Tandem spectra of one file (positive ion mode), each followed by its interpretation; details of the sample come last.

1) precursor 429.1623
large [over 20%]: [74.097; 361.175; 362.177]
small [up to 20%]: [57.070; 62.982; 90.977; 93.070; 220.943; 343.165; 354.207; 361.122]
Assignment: No confident match or formula. It comes off at 511 s.

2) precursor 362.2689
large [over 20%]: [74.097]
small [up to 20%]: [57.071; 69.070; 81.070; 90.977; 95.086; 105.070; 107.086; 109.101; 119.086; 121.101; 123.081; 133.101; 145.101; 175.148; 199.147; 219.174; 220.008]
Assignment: The ion is C22H36NO3+. It comes off at 540 s.
Fragment ions: 57.071 = C4H9+; 69.070 = C5H9+; 81.070 = C6H9+; 95.086 = C7H11+; 105.070 = C8H9+; 107.086 = C8H11+; 109.101 = C8H13+; 119.086 = C9H11+; 121.101 = C9H13+; 133.101 = C10H13+; 175.148 = C13H19+ (loss of C9H17NO3); 219.174 = C15H23O+ (loss of C7H13NO2)

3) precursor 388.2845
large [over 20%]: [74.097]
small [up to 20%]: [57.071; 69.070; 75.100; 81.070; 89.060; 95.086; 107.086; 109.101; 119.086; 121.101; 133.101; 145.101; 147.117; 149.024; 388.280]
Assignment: The ion is C24H38NO3+. It comes off at 551 s.
Fragment ions: 57.071 = C4H9+; 69.070 = C5H9+; 74.097 = C4H12N+

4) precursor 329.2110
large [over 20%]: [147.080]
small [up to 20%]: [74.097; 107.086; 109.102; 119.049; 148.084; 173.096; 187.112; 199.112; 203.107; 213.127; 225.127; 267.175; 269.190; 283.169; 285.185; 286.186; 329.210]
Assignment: Likely formula C21H28O3 ([M+H]+, ion C21H29O3+). It comes off at 495 s.
Fragment ions: 109.102 = C8H13+; 147.080 = C10H11O+ (loss of C11H18O2); 173.096 = C12H13O+ (loss of C9H16O2); 187.112 = C13H15O+ (loss of C8H14O2); 213.127 = C15H17O+ (loss of C6H12O2); 267.175 = C19H23O+ (loss of C2H6O2); 269.190 = C19H25O+ (loss of C2H4O2); 285.185 = C19H25O2+ (loss of C2H4O); 329.210 = C21H29O3+ precursor

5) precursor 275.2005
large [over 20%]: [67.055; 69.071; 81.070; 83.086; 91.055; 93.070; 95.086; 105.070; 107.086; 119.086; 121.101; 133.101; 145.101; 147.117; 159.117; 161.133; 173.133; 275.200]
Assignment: The ion is C18H27O2+. Likely class: Fatty Acyls. It comes off at 497 s.
Fragment ions: 67.055 = C5H7+; 69.071 = C5H9+; 81.070 = C6H9+ (loss of C12H18O2); 83.086 = C6H11+ (loss of C12H16O2); 91.055 = C7H7+ (loss of C11H20O2); 93.070 = C7H9+ (loss of C11H18O2); 95.086 = C7H11+ (loss of C11H16O2); 105.070 = C8H9+ (loss of C10H18O2); 107.086 = C8H11+ (loss of C10H16O2); 119.086 = C9H11+ (loss of C9H16O2); 121.101 = C9H13+ (loss of C9H14O2); 133.101 = C10H13+ (loss of C8H14O2); 145.101 = C11H13+ (loss of C7H14O2); 147.117 = C11H15+ (loss of C7H12O2); 159.117 = C12H15+ (loss of C6H12O2); 161.133 = C12H17+ (loss of C6H10O2); 173.133 = C13H17+ (loss of C5H10O2); 275.200 = C18H27O2+ precursor

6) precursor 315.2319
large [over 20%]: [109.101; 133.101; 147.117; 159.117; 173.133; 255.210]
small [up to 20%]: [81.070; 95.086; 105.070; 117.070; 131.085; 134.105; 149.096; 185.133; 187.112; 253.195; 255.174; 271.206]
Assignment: The ion is C21H31O2+. Likely class: Prenol lipids. It comes off at 523 s.
Fragment ions: 81.070 = C6H9+; 95.086 = C7H11+; 105.070 = C8H9+; 109.101 = C8H13+; 117.070 = C9H9+ (loss of C12H22O2); 131.085 = C10H11+ (loss of C11H20O2); 133.101 = C10H13+ (loss of C11H18O2); 147.117 = C11H15+ (loss of C10H16O2); 149.096 = C10H13O+ (loss of C11H18O); 159.117 = C12H15+ (loss of C9H16O2); 173.133 = C13H17+ (loss of C8H14O2); 185.133 = C14H17+ (loss of C7H14O2); 187.112 = C13H15O+ (loss of C8H16O); 253.195 = C19H25+ (loss of C2H6O2); 255.174 = C18H23O+ (loss of C3H8O); 271.206 = C19H27O+ (loss of C2H4O)

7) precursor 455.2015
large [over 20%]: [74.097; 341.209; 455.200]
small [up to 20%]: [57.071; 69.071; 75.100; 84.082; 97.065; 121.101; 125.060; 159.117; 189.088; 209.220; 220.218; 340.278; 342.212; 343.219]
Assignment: Not annotated. It comes off at 497 s.

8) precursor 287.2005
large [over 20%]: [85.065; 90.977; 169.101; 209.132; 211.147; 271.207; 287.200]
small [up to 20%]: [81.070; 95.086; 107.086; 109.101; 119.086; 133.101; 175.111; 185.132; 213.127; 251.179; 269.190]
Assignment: The ion is C19H27O2+. May be an in-source fragment. It comes off at 535 s.
Fragment ions: 81.070 = C6H9+; 85.065 = C5H9O+; 95.086 = C7H11+ (loss of C12H16O2); 107.086 = C8H11+ (loss of C11H16O2); 109.101 = C8H13+ (loss of C11H14O2); 119.086 = C9H11+ (loss of C10H16O2); 133.101 = C10H13+ (loss of C9H14O2); 169.101 = C13H13+ (loss of C6H14O2); 175.111 = C12H15O+ (loss of C7H12O); 185.132 = C14H17+ (loss of C5H10O2); 209.132 = C16H17+ (loss of C3H10O2); 269.190 = C19H25O+ (loss of H2O); 287.200 = C19H27O2+ precursor

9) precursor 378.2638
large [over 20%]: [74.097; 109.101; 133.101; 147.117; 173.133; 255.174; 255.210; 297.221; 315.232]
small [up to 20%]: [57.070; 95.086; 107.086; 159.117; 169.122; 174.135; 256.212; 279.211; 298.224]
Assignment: The ion is C22H36NO4+. It comes off at 523 s.
Fragment ions: 57.070 = C4H9+; 95.086 = C7H11+; 107.086 = C8H11+; 109.101 = C8H13+; 133.101 = C10H13+; 147.117 = C11H15+; 159.117 = C12H15+; 169.122 = C10H17O2+; 173.133 = C13H17+; 255.210 = C19H27+ (loss of C3H9NO4); 279.211 = C21H27+ (loss of CH9NO4); 297.221 = C21H29O+ (loss of CH7NO3); 315.232 = C21H31O2+ (loss of CH5NO2)

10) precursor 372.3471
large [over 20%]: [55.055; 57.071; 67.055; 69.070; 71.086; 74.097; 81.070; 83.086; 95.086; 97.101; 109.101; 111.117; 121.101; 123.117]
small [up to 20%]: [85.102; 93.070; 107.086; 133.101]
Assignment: The ion is C22H46NO3+. It comes off at 552 s.
Fragment ions: 55.055 = C4H7+; 57.071 = C4H9+; 67.055 = C5H7+; 69.070 = C5H9+; 71.086 = C5H11+; 81.070 = C6H9+; 83.086 = C6H11+; 85.102 = C6H13+; 93.070 = C7H9+; 95.086 = C7H11+; 97.101 = C7H13+; 107.086 = C8H11+; 109.101 = C8H13+; 111.117 = C8H15+; 121.101 = C9H13+; 123.117 = C9H15+; 133.101 = C10H13+

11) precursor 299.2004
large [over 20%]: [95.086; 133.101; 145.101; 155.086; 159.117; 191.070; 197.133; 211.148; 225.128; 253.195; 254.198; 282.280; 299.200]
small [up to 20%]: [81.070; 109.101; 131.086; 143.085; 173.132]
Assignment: The ion is C20H27O2+. It comes off at 508 s.
Fragment ions: 81.070 = C6H9+; 95.086 = C7H11+; 109.101 = C8H13+ (loss of C12H14O2); 131.086 = C10H11+ (loss of C10H16O2); 133.101 = C10H13+ (loss of C10H14O2); 143.085 = C11H11+ (loss of C9H16O2); 145.101 = C11H13+ (loss of C9H14O2); 155.086 = C12H11+ (loss of C8H16O2); 159.117 = C12H15+ (loss of C8H12O2); 197.133 = C15H17+ (loss of C5H10O2); 211.148 = C16H19+ (loss of C4H8O2); 225.128 = C16H17O+ (loss of C4H10O); 253.195 = C19H25+ (loss of CH2O2); 299.200 = C20H27O2+ precursor
Ranked candidates: CC(C)c1ccc2c(c1)C(O)CC1C(C)(C(=O)O)CCCC21C as [M+H-H2O]+, p=0.07; CC(C)c1ccc2c(c1)CC1OC(=O)C3(C)CCCC2(C)C13 as [M+H]+, p=0.03; other, p=0.90

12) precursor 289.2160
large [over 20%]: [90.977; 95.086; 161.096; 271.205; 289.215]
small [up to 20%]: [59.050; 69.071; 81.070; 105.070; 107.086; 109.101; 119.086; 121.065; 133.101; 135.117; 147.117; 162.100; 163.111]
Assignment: The ion is C19H29O2+. It comes off at 508 s.
Fragment ions: 59.050 = C3H7O+; 69.071 = C5H9+; 81.070 = C6H9+; 95.086 = C7H11+ (loss of C12H18O2); 105.070 = C8H9+ (loss of C11H20O2); 107.086 = C8H11+ (loss of C11H18O2); 109.101 = C8H13+ (loss of C11H16O2); 119.086 = C9H11+ (loss of C10H18O2); 121.065 = C8H9O+ (loss of C11H20O); 133.101 = C10H13+ (loss of C9H16O2); 135.117 = C10H15+ (loss of C9H14O2); 147.117 = C11H15+ (loss of C8H14O2); 161.096 = C11H13O+ (loss of C8H16O); 163.111 = C11H15O+ (loss of C8H14O); 289.215 = C19H29O2+ precursor
Ranked candidates for C19H28O2 [M+H]+: CC12CC(=O)C3C(CCC4CCCCC43C)C1CCC2=O, p=0.07; CC12CCC(=O)C1C1CCC3CCCCC3(C)C1C(=O)C2, p=0.05; 18-Norabieta-8,11,13-triene-4,15-diol, CC(C)(O)c1ccc2c(c1)CCC1C(C)(O)CCCC21C, p=0.04; other, p=0.84

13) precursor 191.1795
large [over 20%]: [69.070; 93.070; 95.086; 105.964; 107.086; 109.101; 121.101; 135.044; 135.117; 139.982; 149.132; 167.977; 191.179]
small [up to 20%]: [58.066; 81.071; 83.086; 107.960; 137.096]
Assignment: The ion is C14H23+. It comes off at 536 s.
Fragment ions: 69.070 = C5H9+ (loss of C9H14); 81.071 = C6H9+ (loss of C8H14); 83.086 = C6H11+ (loss of C8H12); 93.070 = C7H9+ (loss of C7H14); 95.086 = C7H11+ (loss of C7H12); 107.086 = C8H11+ (loss of C6H12); 109.101 = C8H13+ (loss of C6H10); 121.101 = C9H13+ (loss of C5H10); 135.117 = C10H15+ (loss of C4H8); 149.132 = C11H17+ (loss of C3H6); 191.179 = C14H23+ precursor

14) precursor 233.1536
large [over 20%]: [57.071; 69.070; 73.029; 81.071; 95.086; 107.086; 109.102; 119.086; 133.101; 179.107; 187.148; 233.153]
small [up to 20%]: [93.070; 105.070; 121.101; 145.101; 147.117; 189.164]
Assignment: The ion is C15H21O2+. It comes off at 549 s.
Fragment ions: 57.071 = C4H9+ (loss of C11H12O2); 69.070 = C5H9+ (loss of C10H12O2); 73.029 = C3H5O2+ (loss of C12H16); 81.071 = C6H9+ (loss of C9H12O2); 93.070 = C7H9+ (loss of C8H12O2); 95.086 = C7H11+ (loss of C8H10O2); 105.070 = C8H9+ (loss of C7H12O2); 107.086 = C8H11+ (loss of C7H10O2); 109.102 = C8H13+ (loss of C7H8O2); 119.086 = C9H11+ (loss of C6H10O2); 121.101 = C9H13+ (loss of C6H8O2); 133.101 = C10H13+ (loss of C5H8O2); 145.101 = C11H13+ (loss of C4H8O2); 147.117 = C11H15+ (loss of C4H6O2); 179.107 = C11H15O2+ (loss of C4H6); 187.148 = C14H19+ (loss of CH2O2); 189.164 = C14H21+ (loss of CO2); 233.153 = C15H21O2+ precursor

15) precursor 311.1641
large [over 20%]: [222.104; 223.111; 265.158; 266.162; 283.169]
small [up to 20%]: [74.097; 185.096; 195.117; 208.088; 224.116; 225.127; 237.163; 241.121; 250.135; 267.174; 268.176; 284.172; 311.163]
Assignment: The ion is C20H23O3+. It comes off at 548 s.
Fragment ions: 195.117 = C15H15+ (loss of C5H8O3); 222.104 = C16H14O+•; 223.111 = C16H15O+ (loss of C4H8O2); 225.127 = C16H17O+ (loss of C4H6O2); 265.158 = C19H21O+ (loss of CH2O2); 267.174 = C19H23O+ (loss of CO2); 283.169 = C19H23O2+ (loss of CO); 311.163 = C20H23O3+ precursor

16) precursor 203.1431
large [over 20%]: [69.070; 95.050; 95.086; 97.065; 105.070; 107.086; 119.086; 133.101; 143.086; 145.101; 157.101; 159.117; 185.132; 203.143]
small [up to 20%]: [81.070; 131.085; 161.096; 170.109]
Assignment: The ion is C14H19O+. It comes off at 495 s.
Fragment ions: 69.070 = C5H9+ (loss of C9H10O); 81.070 = C6H9+ (loss of C8H10O); 95.050 = C6H7O+ (loss of C8H12); 95.086 = C7H11+ (loss of C7H8O); 97.065 = C6H9O+ (loss of C8H10); 105.070 = C8H9+ (loss of C6H10O); 107.086 = C8H11+ (loss of C6H8O); 119.086 = C9H11+ (loss of C5H8O); 131.085 = C10H11+ (loss of C4H8O); 133.101 = C10H13+ (loss of C4H6O); 143.086 = C11H11+ (loss of C3H8O); 145.101 = C11H13+ (loss of C3H6O); 157.101 = C12H13+ (loss of C2H6O); 159.117 = C12H15+ (loss of C2H4O); 161.096 = C11H13O+ (loss of C3H6); 170.109 = C13H14+•; 185.132 = C14H17+ (loss of H2O); 203.143 = C14H19O+ precursor

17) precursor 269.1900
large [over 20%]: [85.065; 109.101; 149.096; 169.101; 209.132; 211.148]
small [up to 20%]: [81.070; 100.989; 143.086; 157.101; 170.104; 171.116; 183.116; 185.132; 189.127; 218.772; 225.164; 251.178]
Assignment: The ion is C19H25O+. May be an in-source fragment. It comes off at 534 s.
Fragment ions: 81.070 = C6H9+ (loss of C13H16O); 85.065 = C5H9O+ (loss of C14H16); 109.101 = C8H13+ (loss of C11H12O); 143.086 = C11H11+ (loss of C8H14O); 149.096 = C10H13O+ (loss of C9H12); 157.101 = C12H13+ (loss of C7H12O); 169.101 = C13H13+ (loss of C6H12O); 171.116 = C13H15+ (loss of C6H10O); 183.116 = C14H15+ (loss of C5H10O); 185.132 = C14H17+ (loss of C5H8O); 189.127 = C13H17O+ (loss of C6H8); 209.132 = C16H17+ (loss of C3H8O); 211.148 = C16H19+ (loss of C3H6O); 225.164 = C17H21+ (loss of C2H4O)

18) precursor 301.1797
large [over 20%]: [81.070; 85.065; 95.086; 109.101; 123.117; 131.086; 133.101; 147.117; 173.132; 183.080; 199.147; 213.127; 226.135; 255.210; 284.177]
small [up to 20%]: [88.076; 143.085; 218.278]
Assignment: The ion is C19H25O3+. It comes off at 499 s.
Fragment ions: 81.070 = C6H9+; 85.065 = C5H9O+; 95.086 = C7H11+; 109.101 = C8H13+ (loss of C11H12O3); 123.117 = C9H15+ (loss of C10H10O3); 131.086 = C10H11+ (loss of C9H14O3); 133.101 = C10H13+ (loss of C9H12O3); 143.085 = C11H11+ (loss of C8H14O3); 147.117 = C11H15+ (loss of C8H10O3); 173.132 = C13H17+ (loss of C6H8O3); 183.080 = C13H11O+ (loss of C6H14O2); 213.127 = C15H17O+ (loss of C4H8O2); 226.135 = C16H18O+•; 284.177 = C19H24O2+•

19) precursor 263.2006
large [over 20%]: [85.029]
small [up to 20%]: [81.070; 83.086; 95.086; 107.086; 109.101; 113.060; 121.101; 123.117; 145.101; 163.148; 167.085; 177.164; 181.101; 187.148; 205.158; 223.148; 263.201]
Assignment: The ion is C17H27O2+. It comes off at 538 s.
Fragment ions: 81.070 = C6H9+ (loss of C11H18O2); 83.086 = C6H11+ (loss of C11H16O2); 85.029 = C4H5O2+ (loss of C13H22); 95.086 = C7H11+ (loss of C10H16O2); 107.086 = C8H11+ (loss of C9H16O2); 109.101 = C8H13+ (loss of C9H14O2); 113.060 = C6H9O2+ (loss of C11H18); 121.101 = C9H13+ (loss of C8H14O2); 123.117 = C9H15+ (loss of C8H12O2); 145.101 = C11H13+ (loss of C6H14O2); 163.148 = C12H19+ (loss of C5H8O2); 177.164 = C13H21+ (loss of C4H6O2); 187.148 = C14H19+ (loss of C3H8O2); 205.158 = C14H21O+ (loss of C3H6O); 263.201 = C17H27O2+ precursor

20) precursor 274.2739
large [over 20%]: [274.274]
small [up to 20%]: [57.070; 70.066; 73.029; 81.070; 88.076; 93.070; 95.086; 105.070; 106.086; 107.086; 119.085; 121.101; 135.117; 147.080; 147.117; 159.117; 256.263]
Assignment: The ion is C16H36NO2+. It comes off at 500 s.
Fragment ions: 57.070 = C4H9+; 73.029 = C3H5O2+; 81.070 = C6H9+ (loss of C10H27NO2); 93.070 = C7H9+ (loss of C9H27NO2); 95.086 = C7H11+ (loss of C9H25NO2); 107.086 = C8H11+ (loss of C8H25NO2); 121.101 = C9H13+ (loss of C7H23NO2); 135.117 = C10H15+ (loss of C6H21NO2); 256.263 = C16H34NO+ (loss of H2O); 274.274 = C16H36NO2+ precursor

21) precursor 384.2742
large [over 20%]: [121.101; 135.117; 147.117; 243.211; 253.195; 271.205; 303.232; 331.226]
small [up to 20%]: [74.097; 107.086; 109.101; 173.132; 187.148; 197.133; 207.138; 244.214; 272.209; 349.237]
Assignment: Likely formula C21H34O5 ([M+NH4]+, ion C21H38NO5+). Likely class: Prenol lipids. It comes off at 554 s.
Fragment ions: 107.086 = C8H11+; 109.101 = C8H13+; 121.101 = C9H13+; 135.117 = C10H15+; 147.117 = C11H15+; 173.132 = C13H17+; 187.148 = C14H19+ (loss of C7H19NO5); 197.133 = C15H17+ (loss of C6H21NO5); 207.138 = C13H19O2+ (loss of C8H19NO3); 243.211 = C18H27+ (loss of C3H11NO5); 253.195 = C19H25+ (loss of C2H13NO5); 271.205 = C19H27O+ (loss of C2H11NO4); 303.232 = C20H31O2+ (loss of CH7NO3); 331.226 = C21H31O3+ (loss of 2 H2O + NH3); 349.237 = C21H33O4+ (loss of H2O + NH3)

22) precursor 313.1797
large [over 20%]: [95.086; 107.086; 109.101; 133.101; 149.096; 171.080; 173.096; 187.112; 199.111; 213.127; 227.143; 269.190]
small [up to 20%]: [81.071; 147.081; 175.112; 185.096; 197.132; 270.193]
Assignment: The ion is C20H25O3+. It comes off at 542 s.
Fragment ions: 81.071 = C6H9+; 95.086 = C7H11+; 107.086 = C8H11+; 109.101 = C8H13+; 133.101 = C10H13+ (loss of C10H12O3); 147.081 = C10H11O+ (loss of C10H14O2); 149.096 = C10H13O+ (loss of C10H12O2); 171.080 = C12H11O+ (loss of C8H14O2); 173.096 = C12H13O+ (loss of C8H12O2); 175.112 = C12H15O+ (loss of C8H10O2); 185.096 = C13H13O+ (loss of C7H12O2); 187.112 = C13H15O+ (loss of C7H10O2); 197.132 = C15H17+ (loss of C5H8O3); 199.111 = C14H15O+ (loss of C6H10O2); 213.127 = C15H17O+ (loss of C5H8O2); 227.143 = C16H19O+ (loss of C4H6O2); 269.190 = C19H25O+ (loss of CO2)

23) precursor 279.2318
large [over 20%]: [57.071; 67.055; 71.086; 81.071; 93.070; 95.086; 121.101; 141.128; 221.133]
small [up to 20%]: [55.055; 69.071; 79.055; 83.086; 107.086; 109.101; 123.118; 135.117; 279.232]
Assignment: The ion is C18H31O2+. It comes off at 527 s.
Fragment ions: 55.055 = C4H7+; 57.071 = C4H9+; 67.055 = C5H7+; 69.071 = C5H9+; 71.086 = C5H11+; 79.055 = C6H7+; 81.071 = C6H9+ (loss of C12H22O2); 83.086 = C6H11+ (loss of C12H20O2); 93.070 = C7H9+ (loss of C11H22O2); 95.086 = C7H11+ (loss of C11H20O2); 107.086 = C8H11+ (loss of C10H20O2); 109.101 = C8H13+ (loss of C10H18O2); 121.101 = C9H13+ (loss of C9H18O2); 123.118 = C9H15+ (loss of C9H16O2); 135.117 = C10H15+ (loss of C8H16O2); 141.128 = C9H17O+ (loss of C9H14O); 279.232 = C18H31O2+ precursor

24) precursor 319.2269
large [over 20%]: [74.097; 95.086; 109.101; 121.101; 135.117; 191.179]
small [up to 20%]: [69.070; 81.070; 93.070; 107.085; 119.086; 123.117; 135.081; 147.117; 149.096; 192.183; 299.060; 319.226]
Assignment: The ion is C20H31O3+. It comes off at 535 s.
Fragment ions: 69.070 = C5H9+; 81.070 = C6H9+; 93.070 = C7H9+; 95.086 = C7H11+; 107.085 = C8H11+; 109.101 = C8H13+; 119.086 = C9H11+; 121.101 = C9H13+ (loss of C11H18O3); 123.117 = C9H15+ (loss of C11H16O3); 135.081 = C9H11O+ (loss of C11H20O2); 135.117 = C10H15+ (loss of C10H16O3); 147.117 = C11H15+ (loss of C9H16O3); 149.096 = C10H13O+ (loss of C10H18O2); 191.179 = C14H23+ (loss of C6H8O3); 319.226 = C20H31O3+ precursor

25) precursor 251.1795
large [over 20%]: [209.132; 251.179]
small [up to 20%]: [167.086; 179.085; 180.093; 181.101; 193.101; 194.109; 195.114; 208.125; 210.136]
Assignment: The ion is C19H23+. It comes off at 526 s.
Fragment ions: 167.086 = C13H11+ (loss of C6H12); 179.085 = C14H11+ (loss of C5H12); 181.101 = C14H13+ (loss of C5H10); 208.125 = C16H16+•; 209.132 = C16H17+ (loss of C3H6); 251.179 = C19H23+ precursor

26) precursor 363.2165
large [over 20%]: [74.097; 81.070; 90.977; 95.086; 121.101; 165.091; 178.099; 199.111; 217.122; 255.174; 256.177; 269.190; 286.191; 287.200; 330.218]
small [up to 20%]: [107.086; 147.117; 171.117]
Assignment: Likely formula C21H30O5 ([M+H]+, ion C21H31O5+). It comes off at 519 s.
Fragment ions: 81.070 = C6H9+; 95.086 = C7H11+; 107.086 = C8H11+; 121.101 = C9H13+; 147.117 = C11H15+; 165.091 = C10H13O2+ (loss of C11H18O3); 171.117 = C13H15+ (loss of C8H16O5); 178.099 = C11H14O2+•; 199.111 = C14H15O+ (loss of C7H16O4); 217.122 = C14H17O2+ (loss of C7H14O3); 255.174 = C18H23O+ (loss of C3H8O4); 269.190 = C19H25O+ (loss of C2H6O4); 287.200 = C19H27O2+ (loss of C2H4O3)

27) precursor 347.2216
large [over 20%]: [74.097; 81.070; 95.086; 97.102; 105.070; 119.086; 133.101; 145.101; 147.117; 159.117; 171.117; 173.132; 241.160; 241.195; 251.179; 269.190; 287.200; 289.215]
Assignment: The ion is C21H31O4+. It comes off at 517 s.
Fragment ions: 81.070 = C6H9+; 95.086 = C7H11+; 97.102 = C7H13+; 105.070 = C8H9+; 119.086 = C9H11+; 133.101 = C10H13+; 145.101 = C11H13+; 147.117 = C11H15+; 159.117 = C12H15+ (loss of C9H16O4); 171.117 = C13H15+ (loss of C8H16O4); 173.132 = C13H17+ (loss of C8H14O4); 241.160 = C17H21O+ (loss of C4H10O3); 241.195 = C18H25+ (loss of C3H6O4); 251.179 = C19H23+ (loss of C2H8O4); 269.190 = C19H25O+ (loss of C2H6O3); 287.200 = C19H27O2+ (loss of C2H4O2)

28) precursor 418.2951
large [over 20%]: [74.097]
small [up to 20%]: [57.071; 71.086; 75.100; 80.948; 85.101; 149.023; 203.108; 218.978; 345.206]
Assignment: The ion is C25H40NO4+. It comes off at 489 s.
Fragment ions: 57.071 = C4H9+; 71.086 = C5H11+; 74.097 = C4H12N+; 85.101 = C6H13+; 149.023 = C8H5O3+; 203.108 = C13H15O2+; 345.206 = C21H29O4+ (loss of C4H11N)

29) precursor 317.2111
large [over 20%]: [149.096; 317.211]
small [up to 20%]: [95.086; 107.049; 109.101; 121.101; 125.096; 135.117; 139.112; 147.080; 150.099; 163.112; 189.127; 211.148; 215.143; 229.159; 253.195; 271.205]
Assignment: The ion is C20H29O3+. Likely class: Prenol lipids. It comes off at 539 s.
Fragment ions: 95.086 = C7H11+; 107.049 = C7H7O+; 109.101 = C8H13+; 121.101 = C9H13+ (loss of C11H16O3); 125.096 = C8H13O+ (loss of C12H16O2); 135.117 = C10H15+ (loss of C10H14O3); 139.112 = C9H15O+ (loss of C11H14O2); 147.080 = C10H11O+ (loss of C10H18O2); 149.096 = C10H13O+ (loss of C10H16O2); 163.112 = C11H15O+ (loss of C9H14O2); 189.127 = C13H17O+ (loss of C7H12O2); 211.148 = C16H19+ (loss of C4H10O3); 215.143 = C15H19O+ (loss of C5H10O2); 229.159 = C16H21O+ (loss of C4H8O2); 253.195 = C19H25+ (loss of CH2O2 + H2O); 271.205 = C19H27O+ (loss of CH2O2); 317.211 = C20H29O3+ precursor

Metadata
Source given for the study: environmental samples
MS platform: Q Exactive HF
Study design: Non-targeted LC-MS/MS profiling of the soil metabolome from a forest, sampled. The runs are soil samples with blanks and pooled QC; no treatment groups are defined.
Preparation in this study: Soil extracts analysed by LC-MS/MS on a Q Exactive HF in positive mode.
Material: forest soil
Setting: forest
Method: positive mode LC-MS/MS, Q Exactive HF
Title: Tuebingen Forest Soil Meta-Metabolome
MassIVE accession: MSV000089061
